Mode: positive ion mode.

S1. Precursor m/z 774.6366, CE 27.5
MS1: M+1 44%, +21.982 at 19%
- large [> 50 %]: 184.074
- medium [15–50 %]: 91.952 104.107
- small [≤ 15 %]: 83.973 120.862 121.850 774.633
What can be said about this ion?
[M+H]+ of PC O-36:1, C44H88NO7P (rule-based lipid annotation). Only the total of carbons and double bonds is known. Eluted at 17.5 min.
Fragment ions: 774.633 precursor; 184.074 C5H15NO4P+; 104.107 C5H14NO+

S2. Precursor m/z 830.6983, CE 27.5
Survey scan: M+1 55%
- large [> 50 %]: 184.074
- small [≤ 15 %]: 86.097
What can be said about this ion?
Level 3: PC O-40:1 | C48H96NO7P | [M+H]+. Sum composition; the individual chains are not resolved. Eluted at 17.9 min.
Fragment ions: 184.074 C5H15NO4P+

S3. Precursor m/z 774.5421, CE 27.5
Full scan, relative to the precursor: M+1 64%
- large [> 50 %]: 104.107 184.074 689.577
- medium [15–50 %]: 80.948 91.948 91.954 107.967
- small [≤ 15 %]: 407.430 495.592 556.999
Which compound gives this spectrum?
Formula only (level 4): ion C45H77NO7P+; adduct uncertain. Eluted at 17.8 min.
Fragment ions: 184.074 C5H15NO4P+; 104.107 C5H14NO+

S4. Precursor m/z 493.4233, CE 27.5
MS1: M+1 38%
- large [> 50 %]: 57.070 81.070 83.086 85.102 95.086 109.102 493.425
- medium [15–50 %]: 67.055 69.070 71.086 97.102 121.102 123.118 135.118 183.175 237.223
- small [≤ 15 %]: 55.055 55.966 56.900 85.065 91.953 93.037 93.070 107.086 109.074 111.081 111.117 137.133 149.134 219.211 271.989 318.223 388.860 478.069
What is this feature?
Ion formula probably C31H57O4+. Eluted at 17.6 min.
Fragment ions: 493.425 precursor; 237.223 C16H29O+; 219.211 C16H27+; 183.175 C12H23O+; 149.134 C11H17+; 137.133 C10H17+; 135.118 C10H15+; 123.118 C9H15+; 121.102 C9H13+; 111.117 C8H15+; 111.081 C7H11O+; 109.102 C8H13+; 107.086 C8H11+; 97.102 C7H13+; 95.086 C7H11+; 93.070 C7H9+; 85.102 C6H13+; 85.065 C5H9O+; 83.086 C6H11+; 81.070 C6H9+; 71.086 C5H11+; 69.070 C5H9+; 67.055 C5H7+; 57.070 C4H9+; 55.055 C4H7+

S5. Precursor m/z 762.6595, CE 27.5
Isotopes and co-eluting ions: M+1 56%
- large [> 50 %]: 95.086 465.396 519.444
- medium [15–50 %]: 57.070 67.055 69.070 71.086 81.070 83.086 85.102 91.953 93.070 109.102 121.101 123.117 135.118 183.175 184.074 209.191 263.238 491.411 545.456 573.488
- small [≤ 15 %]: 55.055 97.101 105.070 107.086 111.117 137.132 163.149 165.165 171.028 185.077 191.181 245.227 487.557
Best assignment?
Level 3: TG 44:3 | C47H84O6 | [M+NH4]+. Eluted at 17.9 min.
Fragment ions: 573.488 C37H65O4+; 545.456 C35H61O4+; 519.444 C33H59O4+; 491.411 C31H55O4+; 465.396 C29H53O4+; 263.238 C18H31O+; 245.227 C18H29+; 209.191 C14H25O+; 191.181 C14H23+; 183.175 C12H23O+; 171.028 C7H7O5+; 165.165 C12H21+; 163.149 C12H19+; 137.132 C10H17+; 135.118 C10H15+; 123.117 C9H15+; 121.101 C9H13+; 111.117 C8H15+; 109.102 C8H13+; 107.086 C8H11+; 105.070 C8H9+; 97.101 C7H13+; 95.086 C7H11+; 93.070 C7H9+; 85.102 C6H13+; 83.086 C6H11+; 81.070 C6H9+; 71.086 C5H11+; 69.070 C5H9+; 67.055 C5H7+; 57.070 C4H9+; 55.055 C4H7+

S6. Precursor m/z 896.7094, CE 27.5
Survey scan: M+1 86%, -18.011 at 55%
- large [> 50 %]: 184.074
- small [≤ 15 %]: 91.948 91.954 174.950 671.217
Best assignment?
Lipid: PC 44:3 (C52H98NO8P, [M+H]+). Eluted at 17.9 min.
Fragment ions: 184.074 C5H15NO4P+

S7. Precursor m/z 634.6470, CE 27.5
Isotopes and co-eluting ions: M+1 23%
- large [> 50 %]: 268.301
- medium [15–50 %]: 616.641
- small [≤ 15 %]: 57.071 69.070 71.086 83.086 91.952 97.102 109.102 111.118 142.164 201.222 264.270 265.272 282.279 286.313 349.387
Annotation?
Ion C42H84NO2+, likely [M+H]+ of C42H83NO2; structure open. Estimated probability 0.93. Eluted at 17.7 min.
Chance of each structure for C42H83NO2 [M+H]+: N-[(2S,3R)-3-hydroxyoctadecan-2-yl]tetracos-15-enamide, CCCCCCCCC=CCCCCCCCCCCCCCC(=O)NC(C)C(O)CCCCCCCCCCCCCCC (30%); none of these (70%)
Fragment ions: 616.641 C42H82NO+; 286.313 C18H40NO+; 268.301 C18H38N+; 264.270 C18H34N+; 111.118 C8H15+; 97.102 C7H13+; 83.086 C6H11+; 69.070 C5H9+; 57.071 C4H9+

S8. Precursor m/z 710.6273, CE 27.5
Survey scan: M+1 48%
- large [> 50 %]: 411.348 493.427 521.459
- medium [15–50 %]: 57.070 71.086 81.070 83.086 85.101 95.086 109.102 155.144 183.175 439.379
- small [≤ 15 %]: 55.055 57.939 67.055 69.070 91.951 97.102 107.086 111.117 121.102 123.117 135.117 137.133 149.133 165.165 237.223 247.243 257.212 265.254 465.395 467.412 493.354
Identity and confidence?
triacylglycerol; TG 40:1; C43H80O6; [M+NH4]+. Eluted at 17.7 min.
Fragment ions: 521.459 C33H61O4+; 493.427 C31H57O4+; 467.412 C29H55O4+; 465.395 C29H53O4+; 439.379 C27H51O4+; 411.348 C25H47O4+; 265.254 C18H33O+; 237.223 C16H29O+; 183.175 C12H23O+; 165.165 C12H21+; 155.144 C10H19O+; 137.133 C10H17+; 135.117 C10H15+; 123.117 C9H15+; 121.102 C9H13+; 111.117 C8H15+; 109.102 C8H13+; 97.102 C7H13+; 95.086 C7H11+; 85.101 C6H13+; 83.086 C6H11+; 81.070 C6H9+; 71.086 C5H11+; 69.070 C5H9+; 67.055 C5H7+; 57.070 C4H9+

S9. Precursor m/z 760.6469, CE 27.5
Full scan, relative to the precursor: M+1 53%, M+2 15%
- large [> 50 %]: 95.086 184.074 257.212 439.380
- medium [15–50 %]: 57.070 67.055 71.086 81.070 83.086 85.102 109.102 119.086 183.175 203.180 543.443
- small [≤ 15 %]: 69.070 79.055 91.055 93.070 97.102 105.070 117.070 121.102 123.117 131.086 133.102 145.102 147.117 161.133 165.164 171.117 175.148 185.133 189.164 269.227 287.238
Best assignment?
Level 3: TG 44:4 | C47H82O6 | [M+NH4]+. Eluted at 17.5 min.
Fragment ions: 543.443 C35H59O4+; 439.380 C27H51O4+; 287.238 C20H31O+; 269.227 C20H29+; 257.212 C15H29O3+; 203.180 C15H23+; 189.164 C14H21+; 185.133 C14H17+; 183.175 C12H23O+; 175.148 C13H19+; 171.117 C13H15+; 165.164 C12H21+; 161.133 C12H17+; 147.117 C11H15+; 145.102 C11H13+; 133.102 C10H13+; 131.086 C10H11+; 123.117 C9H15+; 121.102 C9H13+; 119.086 C9H11+; 117.070 C9H9+; 109.102 C8H13+; 105.070 C8H9+; 97.102 C7H13+; 95.086 C7H11+; 93.070 C7H9+; 91.055 C7H7+; 85.102 C6H13+; 83.086 C6H11+; 81.070 C6H9+; 79.055 C6H7+; 71.086 C5H11+; 69.070 C5H9+; 67.055 C5H7+; 57.070 C4H9+

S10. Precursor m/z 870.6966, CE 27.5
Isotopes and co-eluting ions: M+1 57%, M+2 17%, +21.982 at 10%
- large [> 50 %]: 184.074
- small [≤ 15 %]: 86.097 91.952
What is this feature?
Lipid PC 42:2 (C50H96NO8P, [M+H]+); chains and positions are not fixed. Estimated probability 1.00. Eluted at 17.4 min.
Fragment ions: 184.074 C5H15NO4P+

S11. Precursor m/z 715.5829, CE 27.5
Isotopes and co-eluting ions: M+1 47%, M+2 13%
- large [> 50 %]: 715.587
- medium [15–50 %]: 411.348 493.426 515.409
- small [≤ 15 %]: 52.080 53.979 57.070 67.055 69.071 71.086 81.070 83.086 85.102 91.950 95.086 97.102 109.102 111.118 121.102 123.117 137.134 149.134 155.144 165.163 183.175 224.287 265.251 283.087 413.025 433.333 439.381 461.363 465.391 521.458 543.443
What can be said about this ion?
Ion C43H80NaO6+, likely [M+Na]+ of C43H80O6; structure open. Likely class: Glycerolipids. Estimated probability 0.97. Eluted at 17.8 min.
Fragment ions: 715.587 precursor; 543.443 C33H60NaO4+; 515.409 C31H56NaO4+; 465.391 C27H54NaO4+; 183.175 C12H23O+; 165.163 C12H21+; 155.144 C10H19O+; 149.134 C11H17+; 137.134 C10H17+; 123.117 C9H15+; 121.102 C9H13+; 111.118 C8H15+; 109.102 C8H13+; 97.102 C7H13+; 95.086 C7H11+; 85.102 C6H13+; 83.086 C6H11+; 81.070 C6H9+; 71.086 C5H11+; 69.071 C5H9+; 67.055 C5H7+; 57.070 C4H9+

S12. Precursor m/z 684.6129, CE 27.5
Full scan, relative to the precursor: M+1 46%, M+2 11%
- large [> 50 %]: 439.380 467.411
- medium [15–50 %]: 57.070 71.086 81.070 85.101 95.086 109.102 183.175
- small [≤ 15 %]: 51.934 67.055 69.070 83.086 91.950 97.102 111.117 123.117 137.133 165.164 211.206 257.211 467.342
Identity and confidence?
triacylglycerol; TG 38:0; C41H78O6; [M+NH4]+. Eluted at 17.7 min.
Fragment ions: 467.411 C29H55O4+; 439.380 C27H51O4+; 211.206 C14H27O+; 183.175 C12H23O+; 137.133 C10H17+; 123.117 C9H15+; 109.102 C8H13+; 97.102 C7H13+; 95.086 C7H11+; 85.101 C6H13+; 83.086 C6H11+; 81.070 C6H9+; 71.086 C5H11+; 69.070 C5H9+; 67.055 C5H7+; 57.070 C4H9+

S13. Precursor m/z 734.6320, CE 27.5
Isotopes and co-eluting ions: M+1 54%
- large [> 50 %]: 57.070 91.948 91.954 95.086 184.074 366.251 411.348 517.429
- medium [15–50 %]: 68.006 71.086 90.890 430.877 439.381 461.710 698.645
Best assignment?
Level 3: TG 42:3 | C45H80O6 | [M+NH4]+. Sum composition; the individual chains are not resolved. Eluted at 17.4 min.
Fragment ions: 517.429 C33H57O4+; 439.381 C27H51O4+; 411.348 C25H47O4+; 95.086 C7H11+; 71.086 C5H11+; 57.070 C4H9+

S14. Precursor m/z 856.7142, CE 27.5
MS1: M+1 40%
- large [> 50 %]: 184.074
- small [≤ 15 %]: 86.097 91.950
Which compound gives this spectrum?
[M+H]+ of PC O-42:2, C50H98NO7P (rule-based lipid annotation). Eluted at 17.8 min.
Fragment ions: 184.074 C5H15NO4P+

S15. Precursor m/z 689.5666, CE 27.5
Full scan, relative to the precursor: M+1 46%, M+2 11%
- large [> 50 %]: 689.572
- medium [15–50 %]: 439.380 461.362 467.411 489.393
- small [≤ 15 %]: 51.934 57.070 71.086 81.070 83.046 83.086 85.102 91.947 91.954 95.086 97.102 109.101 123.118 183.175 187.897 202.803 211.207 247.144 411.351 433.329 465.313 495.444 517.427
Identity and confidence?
Ion formula probably C41H78NaO6+. Eluted at 17.7 min.
Fragment ions: 689.572 precursor; 517.427 C31H58NaO4+; 489.393 C29H54NaO4+; 461.362 C27H50NaO4+; 433.329 C25H46NaO4+; 411.351 C25H47O4+; 211.207 C14H27O+; 183.175 C12H23O+; 123.118 C9H15+; 109.101 C8H13+; 97.102 C7H13+; 95.086 C7H11+; 85.102 C6H13+; 83.086 C6H11+; 81.070 C6H9+; 71.086 C5H11+; 57.070 C4H9+

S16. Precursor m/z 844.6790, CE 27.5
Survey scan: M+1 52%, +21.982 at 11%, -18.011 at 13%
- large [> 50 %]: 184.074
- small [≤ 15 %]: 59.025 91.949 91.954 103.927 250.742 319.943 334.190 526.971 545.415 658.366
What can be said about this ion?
[M+H]+ of PC 40:1, C48H94NO8P (rule-based lipid annotation). Sum composition; the individual chains are not resolved. Eluted at 17.4 min.
Fragment ions: 184.074 C5H15NO4P+

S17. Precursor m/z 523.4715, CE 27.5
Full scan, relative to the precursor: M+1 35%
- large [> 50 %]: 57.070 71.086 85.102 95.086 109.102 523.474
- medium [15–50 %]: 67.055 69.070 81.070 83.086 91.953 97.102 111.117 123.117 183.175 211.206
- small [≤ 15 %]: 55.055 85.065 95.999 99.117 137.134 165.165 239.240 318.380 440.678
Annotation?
Ion C33H63O4+, likely [M+H-H2O]+ of C33H64O5; structure open. Estimated probability 0.94. Eluted at 17.9 min.
Fragment ions: 523.474 precursor; 239.240 C16H31O+; 211.206 C14H27O+; 183.175 C12H23O+; 165.165 C12H21+; 137.134 C10H17+; 123.117 C9H15+; 111.117 C8H15+; 109.102 C8H13+; 99.117 C7H15+; 97.102 C7H13+; 95.086 C7H11+; 85.102 C6H13+; 83.086 C6H11+; 81.070 C6H9+; 71.086 C5H11+; 69.070 C5H9+; 67.055 C5H7+; 57.070 C4H9+; 55.055 C4H7+

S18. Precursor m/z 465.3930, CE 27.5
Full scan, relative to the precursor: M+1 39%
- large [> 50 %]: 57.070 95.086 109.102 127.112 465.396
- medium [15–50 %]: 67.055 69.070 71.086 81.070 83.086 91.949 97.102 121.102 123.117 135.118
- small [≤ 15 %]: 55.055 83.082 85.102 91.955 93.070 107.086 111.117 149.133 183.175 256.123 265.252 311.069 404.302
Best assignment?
Ion C29H53O4+, likely [M+H-H2O]+ of C29H54O5; structure open. Estimated probability 0.94. Eluted at 17.9 min.
Fragment ions: 465.396 precursor; 265.252 C18H33O+; 183.175 C12H23O+; 149.133 C11H17+; 135.118 C10H15+; 127.112 C8H15O+; 123.117 C9H15+; 121.102 C9H13+; 111.117 C8H15+; 109.102 C8H13+; 107.086 C8H11+; 97.102 C7H13+; 95.086 C7H11+; 93.070 C7H9+; 85.102 C6H13+; 83.086 C6H11+; 81.070 C6H9+; 71.086 C5H11+; 69.070 C5H9+; 67.055 C5H7+; 57.070 C4H9+; 55.055 C4H7+

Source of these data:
Sample origin: Mus musculus
Acquired on: Thermo Q Exactive Orbitrap
Medium: linoleic acid-enriched diet
Material: blood plasma
Treatment: dimethyl fumarate
Run details: diet: LA; chromatography: Reversed phase; Thermo Acclaim C30 (150 x 2.1mm,3um); sample source: Plasma
Study: Diet modulates the protective effects of dimethyl fumarate mediated by the immunometabolic neutrophil receptor HCA2 - Lipidomics
Repository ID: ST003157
